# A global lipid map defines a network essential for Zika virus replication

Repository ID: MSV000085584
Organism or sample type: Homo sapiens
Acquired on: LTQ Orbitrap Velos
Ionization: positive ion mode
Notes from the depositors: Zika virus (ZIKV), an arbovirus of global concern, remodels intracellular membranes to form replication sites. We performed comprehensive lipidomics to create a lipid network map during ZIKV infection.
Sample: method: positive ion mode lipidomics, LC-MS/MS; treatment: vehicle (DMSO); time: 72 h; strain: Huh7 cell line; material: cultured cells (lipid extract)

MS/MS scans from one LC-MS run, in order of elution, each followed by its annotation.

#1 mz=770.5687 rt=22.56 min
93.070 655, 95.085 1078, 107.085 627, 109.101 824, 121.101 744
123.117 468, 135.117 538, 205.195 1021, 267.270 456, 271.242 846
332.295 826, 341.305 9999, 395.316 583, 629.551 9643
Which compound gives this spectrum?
Level 3: PE 38:3 | C43H80NO8P | [M+H]+.
Peak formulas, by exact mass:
  93.070 = C7H9+
  95.085 = C7H11+
  107.085 = C8H11+
  109.101 = C8H13+
  121.101 = C9H13+
  123.117 = C9H15+
  135.117 = C10H15+
  205.195 = C15H25+
  267.270 = C18H35O+
  271.242 = C20H31+
  332.295 = C22H38NO+
  341.305 = C21H41O3+
  395.316 = C24H43O4+
  629.551 = C41H73O4+ (C2H8NO4P lost)

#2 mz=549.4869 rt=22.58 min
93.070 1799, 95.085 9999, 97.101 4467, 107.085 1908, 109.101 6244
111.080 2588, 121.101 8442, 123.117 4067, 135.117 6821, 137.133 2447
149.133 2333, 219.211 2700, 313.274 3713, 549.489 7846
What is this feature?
Ion formula C35H65O4+; adduct and structure open.
Peak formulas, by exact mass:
  93.070 = C7H9+
  95.085 = C7H11+
  97.101 = C7H13+
  107.085 = C8H11+
  109.101 = C8H13+
  111.080 = C7H11O+
  121.101 = C9H13+
  123.117 = C9H15+
  135.117 = C10H15+
  137.133 = C10H17+
  149.133 = C11H17+
  219.211 = C16H27+
  313.274 = C19H37O3+
  549.489 = precursor

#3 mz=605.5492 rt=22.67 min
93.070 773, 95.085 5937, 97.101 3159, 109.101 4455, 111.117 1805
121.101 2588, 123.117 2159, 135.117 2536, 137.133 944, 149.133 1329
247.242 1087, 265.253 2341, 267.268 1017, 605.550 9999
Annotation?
Ion C39H73O4+, likely [M+H-H2O]+ of C39H74O5; structure open.
Peak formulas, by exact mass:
  93.070 = C7H9+
  95.085 = C7H11+
  97.101 = C7H13+
  109.101 = C8H13+
  111.117 = C8H15+
  121.101 = C9H13+
  123.117 = C9H15+
  135.117 = C10H15+
  137.133 = C10H17+
  149.133 = C11H17+
  247.242 = C18H31+
  265.253 = C18H33O+
  267.268 = C18H35O+
  605.550 = precursor

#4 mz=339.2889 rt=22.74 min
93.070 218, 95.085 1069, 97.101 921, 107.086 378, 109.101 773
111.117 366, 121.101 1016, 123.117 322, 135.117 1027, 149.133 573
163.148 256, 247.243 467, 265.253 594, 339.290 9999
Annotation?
Ion formula C21H39O3+; adduct and structure open.
Peak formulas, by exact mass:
  93.070 = C7H9+
  95.085 = C7H11+
  97.101 = C7H13+
  107.086 = C8H11+
  109.101 = C8H13+
  111.117 = C8H15+
  121.101 = C9H13+
  123.117 = C9H15+
  135.117 = C10H15+
  149.133 = C11H17+ (C10H22O3 lost)
  163.148 = C12H19+ (C9H20O3 lost)
  247.243 = C18H31+ (C3H8O3 lost)
  265.253 = C18H33O+ (C3H6O2 lost)
  339.290 = precursor

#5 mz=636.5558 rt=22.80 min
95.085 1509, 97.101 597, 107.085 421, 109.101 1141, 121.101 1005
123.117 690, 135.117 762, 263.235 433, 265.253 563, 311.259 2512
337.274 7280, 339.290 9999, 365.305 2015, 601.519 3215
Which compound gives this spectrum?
Fragments are those of a diacylglycerol. Mass fits DG 18:1_18:2, C39H70O5, as [M+NH4]+.
Peak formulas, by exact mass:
  95.085 = C7H11+
  97.101 = C7H13+
  107.085 = C8H11+
  109.101 = C8H13+
  121.101 = C9H13+
  123.117 = C9H15+
  135.117 = C10H15+
  265.253 = C18H33O+
  311.259 = C19H35O3+
  337.274 = C21H37O3+
  339.290 = C21H39O3+
  365.305 = C23H41O3+
  601.519 = C39H69O4+ (H2O + NH3 lost)

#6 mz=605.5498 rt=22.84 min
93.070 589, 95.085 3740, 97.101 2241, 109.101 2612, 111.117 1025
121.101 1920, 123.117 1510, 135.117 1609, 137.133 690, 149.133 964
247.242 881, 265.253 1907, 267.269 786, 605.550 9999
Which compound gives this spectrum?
Ion C39H73O4+, likely [M+H-H2O]+ of C39H74O5; structure open. Likely class: Glycerolipids.
Peak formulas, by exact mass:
  93.070 = C7H9+
  95.085 = C7H11+
  97.101 = C7H13+
  109.101 = C8H13+
  111.117 = C8H15+
  121.101 = C9H13+
  123.117 = C9H15+
  135.117 = C10H15+
  137.133 = C10H17+
  149.133 = C11H17+
  247.242 = C18H31+
  265.253 = C18H33O+
  267.269 = C18H35O+
  605.550 = precursor

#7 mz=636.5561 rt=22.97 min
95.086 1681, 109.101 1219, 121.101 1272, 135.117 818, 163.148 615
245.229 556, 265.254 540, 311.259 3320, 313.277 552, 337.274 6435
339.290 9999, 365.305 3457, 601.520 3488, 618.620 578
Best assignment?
Lipid: DG 36:3 (C39H70O5, [M+NH4]+). Only the total of carbons and double bonds is known.
Peak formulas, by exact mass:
  95.086 = C7H11+
  109.101 = C8H13+
  121.101 = C9H13+
  135.117 = C10H15+
  163.148 = C12H19+
  265.254 = C18H33O+
  311.259 = C19H35O3+
  337.274 = C21H37O3+
  339.290 = C21H39O3+
  365.305 = C23H41O3+
  601.520 = C39H69O4+ (H2O + NH3 lost)

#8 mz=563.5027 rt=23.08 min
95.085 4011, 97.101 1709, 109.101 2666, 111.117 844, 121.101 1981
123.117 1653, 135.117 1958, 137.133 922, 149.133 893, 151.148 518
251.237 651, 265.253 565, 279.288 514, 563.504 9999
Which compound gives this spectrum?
Ion formula C36H67O4+; adduct and structure open.
Peak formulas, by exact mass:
  95.085 = C7H11+
  97.101 = C7H13+
  109.101 = C8H13+
  111.117 = C8H15+
  121.101 = C9H13+
  123.117 = C9H15+
  135.117 = C10H15+
  137.133 = C10H17+
  149.133 = C11H17+
  151.148 = C11H19+
  251.237 = C17H31O+
  265.253 = C18H33O+
  563.504 = precursor

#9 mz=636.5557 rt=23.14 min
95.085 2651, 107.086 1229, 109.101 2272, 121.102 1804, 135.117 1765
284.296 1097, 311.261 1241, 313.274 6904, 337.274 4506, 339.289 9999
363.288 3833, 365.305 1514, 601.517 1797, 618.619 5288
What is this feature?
Lipid: DG 36:3 (C39H70O5, [M+NH4]+).
Peak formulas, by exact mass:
  95.085 = C7H11+
  107.086 = C8H11+
  109.101 = C8H13+
  121.102 = C9H13+
  135.117 = C10H15+
  284.296 = C18H38NO+
  311.261 = C22H33N+•
  313.274 = C19H37O3+
  337.274 = C21H37O3+
  339.289 = C21H39O3+
  363.288 = C23H39O3+
  365.305 = C23H41O3+
  601.517 = C39H69O4+ (H2O + NH3 lost)

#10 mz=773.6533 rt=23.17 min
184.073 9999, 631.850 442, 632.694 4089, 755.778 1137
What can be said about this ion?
Lipid SM 39:1;O2 (C44H89N2O6P, [M+H]+); chains and positions are not fixed.
Peak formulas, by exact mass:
  184.073 = C5H15NO4P+

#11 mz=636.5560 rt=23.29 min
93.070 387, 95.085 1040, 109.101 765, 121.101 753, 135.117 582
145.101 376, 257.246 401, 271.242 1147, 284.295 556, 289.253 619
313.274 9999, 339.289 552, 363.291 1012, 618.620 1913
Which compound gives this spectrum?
Lipid: DG 36:3 (C39H70O5, [M+NH4]+).
Peak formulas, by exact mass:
  95.085 = C7H11+
  109.101 = C8H13+
  121.101 = C9H13+
  135.117 = C10H15+
  271.242 = C20H31+
  284.295 = C18H38NO+
  289.253 = C20H33O+
  313.274 = C19H37O3+
  339.289 = C21H39O3+
  363.291 = C23H39O3+

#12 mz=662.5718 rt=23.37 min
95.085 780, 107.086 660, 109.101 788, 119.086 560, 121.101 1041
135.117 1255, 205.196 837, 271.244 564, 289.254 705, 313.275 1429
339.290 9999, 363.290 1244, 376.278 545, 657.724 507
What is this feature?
Ion C41H76NO5+, likely [M+NH4]+ of C41H72O5; structure open.
Peak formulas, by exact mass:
  95.085 = C7H11+
  107.086 = C8H11+
  109.101 = C8H13+
  119.086 = C9H11+
  121.101 = C9H13+
  135.117 = C10H15+
  205.196 = C15H25+
  289.254 = C20H33O+
  313.275 = C19H37O3+
  339.290 = C21H39O3+
  363.290 = C23H39O3+

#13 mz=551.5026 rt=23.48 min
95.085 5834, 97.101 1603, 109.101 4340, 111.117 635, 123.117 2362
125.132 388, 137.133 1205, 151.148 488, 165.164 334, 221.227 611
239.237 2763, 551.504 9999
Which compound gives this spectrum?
Ion formula C35H67O4+; adduct and structure open.
Peak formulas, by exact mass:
  95.085 = C7H11+
  97.101 = C7H13+
  109.101 = C8H13+
  111.117 = C8H15+
  123.117 = C9H15+
  125.132 = C9H17+
  137.133 = C10H17+
  151.148 = C11H19+
  165.164 = C12H21+
  221.227 = C16H29+
  239.237 = C16H31O+
  551.504 = precursor

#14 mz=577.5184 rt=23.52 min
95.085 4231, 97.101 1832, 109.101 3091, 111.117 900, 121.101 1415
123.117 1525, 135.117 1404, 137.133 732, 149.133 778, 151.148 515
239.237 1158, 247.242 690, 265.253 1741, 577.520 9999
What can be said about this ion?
Ion formula C37H69O4+; adduct and structure open. Likely class: Glycerolipids.
Peak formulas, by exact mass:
  95.085 = C7H11+
  97.101 = C7H13+
  109.101 = C8H13+
  111.117 = C8H15+
  121.101 = C9H13+
  123.117 = C9H15+
  135.117 = C10H15+
  137.133 = C10H17+
  149.133 = C11H17+
  151.148 = C11H19+
  239.237 = C16H31O+
  247.242 = C18H31+
  265.253 = C18H33O+
  577.520 = precursor

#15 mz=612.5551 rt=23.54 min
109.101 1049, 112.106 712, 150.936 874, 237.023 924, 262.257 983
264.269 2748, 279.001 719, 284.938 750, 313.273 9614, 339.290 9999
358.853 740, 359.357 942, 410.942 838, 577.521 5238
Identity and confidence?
Ion formula C37H74NO5+; adduct and structure open.
Peak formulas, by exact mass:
  109.101 = C8H13+
  264.269 = C18H34N+
  313.273 = C19H37O3+
  339.290 = C21H39O3+
  577.521 = C37H69O4+ (H2O + NH3 lost)

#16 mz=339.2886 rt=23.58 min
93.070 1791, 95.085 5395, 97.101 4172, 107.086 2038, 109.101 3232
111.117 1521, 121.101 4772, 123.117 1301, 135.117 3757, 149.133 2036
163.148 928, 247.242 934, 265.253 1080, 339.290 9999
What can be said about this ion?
Ion formula C21H39O3+; adduct and structure open. Possibly an in-source product of 15.
Peak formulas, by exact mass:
  93.070 = C7H9+
  95.085 = C7H11+
  97.101 = C7H13+
  107.086 = C8H11+
  109.101 = C8H13+
  111.117 = C8H15+
  121.101 = C9H13+
  123.117 = C9H15+
  135.117 = C10H15+
  149.133 = C11H17+ (C10H22O3 lost)
  163.148 = C12H19+ (C9H20O3 lost)
  247.242 = C18H31+ (C3H8O3 lost)
  265.253 = C18H33O+ (C3H6O2 lost)
  339.290 = precursor

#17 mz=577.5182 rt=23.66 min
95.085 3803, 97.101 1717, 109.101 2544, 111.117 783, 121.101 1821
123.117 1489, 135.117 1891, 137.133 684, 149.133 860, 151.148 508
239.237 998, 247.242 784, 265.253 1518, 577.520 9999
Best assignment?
Ion formula C37H69O4+; adduct and structure open. Likely class: Glycerolipids.
Peak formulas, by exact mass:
  95.085 = C7H11+
  97.101 = C7H13+
  109.101 = C8H13+
  111.117 = C8H15+
  121.101 = C9H13+
  123.117 = C9H15+
  135.117 = C10H15+
  137.133 = C10H17+
  149.133 = C11H17+
  151.148 = C11H19+
  239.237 = C16H31O+
  247.242 = C18H31+
  265.253 = C18H33O+
  577.520 = precursor

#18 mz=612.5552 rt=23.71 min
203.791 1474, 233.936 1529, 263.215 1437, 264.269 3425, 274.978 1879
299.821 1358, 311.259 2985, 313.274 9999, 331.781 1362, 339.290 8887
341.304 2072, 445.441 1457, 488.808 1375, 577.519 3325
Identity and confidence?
Ion formula C37H74NO5+; adduct and structure open.
Peak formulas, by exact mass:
  264.269 = C18H34N+
  311.259 = C19H35O3+
  313.274 = C19H37O3+
  339.290 = C21H39O3+
  341.304 = C21H41O3+
  577.519 = C37H69O4+ (H2O + NH3 lost)

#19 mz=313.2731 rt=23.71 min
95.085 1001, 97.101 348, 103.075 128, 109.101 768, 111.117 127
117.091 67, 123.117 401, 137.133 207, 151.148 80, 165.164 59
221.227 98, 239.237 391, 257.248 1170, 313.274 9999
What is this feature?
Ion formula C19H37O3+; adduct and structure open.
Peak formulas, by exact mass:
  95.085 = C7H11+
  97.101 = C7H13+
  103.075 = C5H11O2+
  109.101 = C8H13+
  111.117 = C8H15+
  117.091 = C6H13O2+ (C13H24O lost)
  123.117 = C9H15+ (C10H22O3 lost)
  137.133 = C10H17+ (C9H20O3 lost)
  151.148 = C11H19+ (C8H18O3 lost)
  165.164 = C12H21+ (C7H16O3 lost)
  221.227 = C16H29+ (C3H8O3 lost)
  239.237 = C16H31O+ (C3H6O2 lost)
  257.248 = C16H33O2+ (C3H4O lost)
  313.274 = precursor

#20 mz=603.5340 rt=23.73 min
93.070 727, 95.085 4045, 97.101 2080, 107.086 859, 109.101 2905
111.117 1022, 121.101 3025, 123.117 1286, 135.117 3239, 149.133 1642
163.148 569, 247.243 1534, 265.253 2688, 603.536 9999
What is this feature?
Ion formula C39H71O4+; adduct and structure open. Likely class: Glycerolipids.
Peak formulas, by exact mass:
  93.070 = C7H9+
  95.085 = C7H11+
  97.101 = C7H13+
  107.086 = C8H11+
  109.101 = C8H13+
  111.117 = C8H15+
  121.101 = C9H13+
  123.117 = C9H15+
  135.117 = C10H15+
  149.133 = C11H17+
  163.148 = C12H19+
  247.243 = C18H31+
  265.253 = C18H33O+
  603.536 = precursor

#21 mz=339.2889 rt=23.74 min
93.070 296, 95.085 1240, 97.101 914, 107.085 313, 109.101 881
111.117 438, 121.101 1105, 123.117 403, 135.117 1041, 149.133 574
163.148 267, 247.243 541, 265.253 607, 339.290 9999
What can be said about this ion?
Ion formula C21H39O3+; adduct and structure open.
Peak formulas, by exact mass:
  93.070 = C7H9+
  95.085 = C7H11+
  97.101 = C7H13+
  107.085 = C8H11+
  109.101 = C8H13+
  111.117 = C8H15+
  121.101 = C9H13+
  123.117 = C9H15+
  135.117 = C10H15+
  149.133 = C11H17+ (C10H22O3 lost)
  163.148 = C12H19+ (C9H20O3 lost)
  247.243 = C18H31+ (C3H8O3 lost)
  265.253 = C18H33O+ (C3H6O2 lost)
  339.290 = precursor

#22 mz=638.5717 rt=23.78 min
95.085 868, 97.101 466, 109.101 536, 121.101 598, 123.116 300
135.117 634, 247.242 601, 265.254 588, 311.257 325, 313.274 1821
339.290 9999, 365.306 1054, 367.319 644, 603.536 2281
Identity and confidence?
Lipid: DG 18:1_18:1 (C39H72O5, [M+NH4]+).
Peak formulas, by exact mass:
  95.085 = C7H11+
  97.101 = C7H13+
  109.101 = C8H13+
  121.101 = C9H13+
  135.117 = C10H15+
  247.242 = C18H31+
  265.254 = C18H33O+
  313.274 = C19H37O3+
  339.290 = C21H39O3+
  365.306 = C23H41O3+
  603.536 = C39H71O4+ (H2O + NH3 lost)

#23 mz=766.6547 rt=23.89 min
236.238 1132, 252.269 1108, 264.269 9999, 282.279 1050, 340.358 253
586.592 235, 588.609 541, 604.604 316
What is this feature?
Ion C46H88NO7+, likely [M+H-H2O]+ of C46H89NO8; structure open.
Peak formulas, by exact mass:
  236.238 = C16H30N+
  252.269 = C17H34N+
  264.269 = C18H34N+
  282.279 = C18H36NO+
  588.609 = C40H78NO+ (C6H10O6 lost)

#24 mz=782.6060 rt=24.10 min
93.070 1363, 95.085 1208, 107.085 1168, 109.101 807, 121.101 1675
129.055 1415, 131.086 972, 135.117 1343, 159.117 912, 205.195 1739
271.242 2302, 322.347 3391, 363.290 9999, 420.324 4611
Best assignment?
Ion formula C45H85NO7P+; adduct and structure open.
Peak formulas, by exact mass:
  93.070 = C7H9+
  95.085 = C7H11+
  107.085 = C8H11+
  109.101 = C8H13+
  121.101 = C9H13+
  129.055 = C6H9O3+
  131.086 = C10H11+
  135.117 = C10H15+
  159.117 = C12H15+
  205.195 = C15H25+
  271.242 = C20H31+
  322.347 = C22H44N+
  363.290 = C23H39O3+
  420.324 = C22H47NO4P+

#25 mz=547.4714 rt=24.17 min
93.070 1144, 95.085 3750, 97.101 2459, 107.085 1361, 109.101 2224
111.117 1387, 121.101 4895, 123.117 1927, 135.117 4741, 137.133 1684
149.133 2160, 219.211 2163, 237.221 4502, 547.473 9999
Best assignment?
Ion C35H63O4+, likely [M+H-H2O]+ of C35H64O5; structure open. Likely class: Glycerolipids.
Peak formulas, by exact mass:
  93.070 = C7H9+
  95.085 = C7H11+
  97.101 = C7H13+
  107.085 = C8H11+
  109.101 = C8H13+
  111.117 = C8H15+
  121.101 = C9H13+
  123.117 = C9H15+
  135.117 = C10H15+
  137.133 = C10H17+
  149.133 = C11H17+
  219.211 = C16H27+
  237.221 = C16H29O+
  547.473 = precursor

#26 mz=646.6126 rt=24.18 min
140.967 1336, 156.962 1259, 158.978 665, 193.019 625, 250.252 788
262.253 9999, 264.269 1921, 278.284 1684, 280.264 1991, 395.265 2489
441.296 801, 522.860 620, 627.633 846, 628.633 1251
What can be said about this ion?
Lipid Cer 42:3;O2 (C42H79NO3, [M+H]+); chains and positions are not fixed.
Peak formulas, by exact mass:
  250.252 = C17H32N+
  262.253 = C18H32N+
  264.269 = C18H34N+
  278.284 = C19H36N+
  280.264 = C18H34NO+

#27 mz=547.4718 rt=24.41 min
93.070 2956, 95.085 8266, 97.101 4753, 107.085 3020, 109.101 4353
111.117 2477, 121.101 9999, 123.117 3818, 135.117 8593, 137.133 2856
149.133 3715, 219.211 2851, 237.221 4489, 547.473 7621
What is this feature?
Ion C35H63O4+, likely [M+H-H2O]+ of C35H64O5; structure open.
Peak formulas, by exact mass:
  93.070 = C7H9+
  95.085 = C7H11+
  97.101 = C7H13+
  107.085 = C8H11+
  109.101 = C8H13+
  111.117 = C8H15+
  121.101 = C9H13+
  123.117 = C9H15+
  135.117 = C10H15+
  137.133 = C10H17+
  149.133 = C11H17+
  219.211 = C16H27+
  237.221 = C16H29O+
  547.473 = precursor

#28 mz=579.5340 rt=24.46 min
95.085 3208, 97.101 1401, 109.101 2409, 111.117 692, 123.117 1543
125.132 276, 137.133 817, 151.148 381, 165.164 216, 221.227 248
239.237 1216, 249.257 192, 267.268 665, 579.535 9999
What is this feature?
Ion formula C37H71O4+; adduct and structure open.
Peak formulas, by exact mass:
  95.085 = C7H11+
  97.101 = C7H13+
  109.101 = C8H13+
  111.117 = C8H15+
  123.117 = C9H15+
  125.132 = C9H17+
  137.133 = C10H17+
  151.148 = C11H19+
  165.164 = C12H21+
  221.227 = C16H29+
  239.237 = C16H31O+
  249.257 = C18H33+
  267.268 = C18H35O+
  579.535 = precursor

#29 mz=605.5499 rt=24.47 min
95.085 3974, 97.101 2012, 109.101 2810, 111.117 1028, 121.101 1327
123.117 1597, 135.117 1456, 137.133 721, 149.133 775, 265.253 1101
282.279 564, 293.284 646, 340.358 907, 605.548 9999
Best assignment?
Ion C39H73O4+, likely [M+H-H2O]+ of C39H74O5; structure open.
Peak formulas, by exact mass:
  95.085 = C7H11+
  97.101 = C7H13+
  109.101 = C8H13+
  111.117 = C8H15+
  121.101 = C9H13+
  123.117 = C9H15+
  135.117 = C10H15+
  137.133 = C10H17+
  149.133 = C11H17+
  265.253 = C18H33O+
  293.284 = C20H37O+
  605.548 = precursor

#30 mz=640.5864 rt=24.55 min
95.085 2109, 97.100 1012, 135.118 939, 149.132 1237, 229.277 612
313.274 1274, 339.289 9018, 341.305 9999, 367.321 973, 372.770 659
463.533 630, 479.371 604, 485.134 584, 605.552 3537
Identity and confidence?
Lipid: DG 18:0_18:1 (C39H74O5, [M+NH4]+).
Peak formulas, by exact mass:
  95.085 = C7H11+
  97.100 = C7H13+
  135.118 = C10H15+
  313.274 = C19H37O3+
  339.289 = C21H39O3+
  341.305 = C21H41O3+
  367.321 = C23H43O3+
  605.552 = C39H73O4+ (H2O + NH3 lost)

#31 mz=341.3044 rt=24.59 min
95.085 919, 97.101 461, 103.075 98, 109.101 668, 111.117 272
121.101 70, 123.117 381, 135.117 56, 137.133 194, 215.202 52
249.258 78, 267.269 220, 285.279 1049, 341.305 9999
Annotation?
Ion formula C21H41O3+; adduct and structure open.
Peak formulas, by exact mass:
  95.085 = C7H11+
  97.101 = C7H13+
  103.075 = C5H11O2+
  109.101 = C8H13+
  111.117 = C8H15+
  121.101 = C9H13+
  123.117 = C9H15+
  135.117 = C10H15+
  137.133 = C10H17+
  215.202 = C13H27O2+ (C8H14O lost)
  249.258 = C18H33+ (C3H8O3 lost)
  267.269 = C18H35O+ (C3H6O2 lost)
  285.279 = C18H37O2+ (C3H4O lost)
  341.305 = precursor

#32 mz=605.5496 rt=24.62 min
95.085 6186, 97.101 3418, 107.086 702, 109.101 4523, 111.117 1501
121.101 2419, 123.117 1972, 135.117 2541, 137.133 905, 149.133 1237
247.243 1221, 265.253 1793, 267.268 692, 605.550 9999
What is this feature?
Ion C39H73O4+, likely [M+H-H2O]+ of C39H74O5; structure open.
Peak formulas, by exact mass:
  95.085 = C7H11+
  97.101 = C7H13+
  107.086 = C8H11+
  109.101 = C8H13+
  111.117 = C8H15+
  121.101 = C9H13+
  123.117 = C9H15+
  135.117 = C10H15+
  137.133 = C10H17+
  149.133 = C11H17+
  247.243 = C18H31+
  265.253 = C18H33O+
  267.268 = C18H35O+
  605.550 = precursor

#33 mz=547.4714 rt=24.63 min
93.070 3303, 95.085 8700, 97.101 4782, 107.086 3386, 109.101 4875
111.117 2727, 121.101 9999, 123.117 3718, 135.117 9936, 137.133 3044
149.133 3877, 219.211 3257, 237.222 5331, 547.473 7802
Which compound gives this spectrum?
Ion C35H63O4+, likely [M+H-H2O]+ of C35H64O5; structure open.
Peak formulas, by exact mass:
  93.070 = C7H9+
  95.085 = C7H11+
  97.101 = C7H13+
  107.086 = C8H11+
  109.101 = C8H13+
  111.117 = C8H15+
  121.101 = C9H13+
  123.117 = C9H15+
  135.117 = C10H15+
  137.133 = C10H17+
  149.133 = C11H17+
  219.211 = C16H27+
  237.222 = C16H29O+
  547.473 = precursor
